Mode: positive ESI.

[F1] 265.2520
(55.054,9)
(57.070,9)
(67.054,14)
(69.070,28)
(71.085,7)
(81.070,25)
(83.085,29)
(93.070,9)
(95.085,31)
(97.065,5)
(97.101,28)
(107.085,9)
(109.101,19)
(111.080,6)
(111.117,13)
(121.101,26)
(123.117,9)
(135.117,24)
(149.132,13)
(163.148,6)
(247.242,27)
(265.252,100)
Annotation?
Composition C18H33O+; not identified further. Likely class: Fatty Acyls. May be an in-source fragment. Estimated probability 1.00. Retention 8.0 min.

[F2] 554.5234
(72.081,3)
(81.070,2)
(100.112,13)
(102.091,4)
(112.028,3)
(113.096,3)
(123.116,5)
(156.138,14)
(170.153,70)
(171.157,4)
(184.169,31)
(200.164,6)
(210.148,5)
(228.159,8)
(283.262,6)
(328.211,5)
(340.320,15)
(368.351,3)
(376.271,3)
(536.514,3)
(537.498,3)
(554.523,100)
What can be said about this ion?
Ion formula probably C33H68N3O3+. This ion alone may not settle the call. Estimated probability 0.56. Retention 8.0 min.

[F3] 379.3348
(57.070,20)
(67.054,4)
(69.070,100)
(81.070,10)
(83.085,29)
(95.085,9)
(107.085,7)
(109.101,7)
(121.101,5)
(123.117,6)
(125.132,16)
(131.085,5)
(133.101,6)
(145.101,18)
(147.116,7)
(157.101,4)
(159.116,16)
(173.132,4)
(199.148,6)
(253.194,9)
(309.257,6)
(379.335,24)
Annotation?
Peaks explained: 83.085 C6H11+, 69.070 C5H9+. Composition C28H43+; not identified further. Likely class: Steroids and steroid derivatives. Estimated probability 1.00. Retention 8.0 min.
Candidates, with the chance of each: 0.26 Ergosterol, CC(C)C(C)C=CC(C)C1CCC2C3=CC=C4CC(O)CCC4(C)C3CCC21C as [M+H-H2O]+; 0.08 CC(C)C(C)C=CC(C)C1CCC2C3C(O)C=C4CC(O)CCC4(C)C3CCC12C as [M+H-2H2O]+; 0.04 CC1=C(C=CC2=CCCC3(C)C2CCC3C(C)C=CC(C)C(C)C)CC(O)CC1 as [M+H-H2O]+; 0.03 ergosta-7,22-diene-3beta,6beta-diol, CC(C)C(C)C=CC(C)C1CCC2C3=CC(O)C4CC(O)CCC4(C)C3CCC21C as [M+H-2H2O]+; 0.59 other

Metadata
Sample origin: Alternaria
MS platform: Q Exactive
Preparation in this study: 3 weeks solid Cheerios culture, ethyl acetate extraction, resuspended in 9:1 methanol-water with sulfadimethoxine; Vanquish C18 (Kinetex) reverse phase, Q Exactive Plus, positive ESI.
Material: fungal culture extract
Time: 3 weeks
Extract: ethyl acetate
Method: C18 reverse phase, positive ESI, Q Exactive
Study: Chemical and Genetic Fungal Diversity
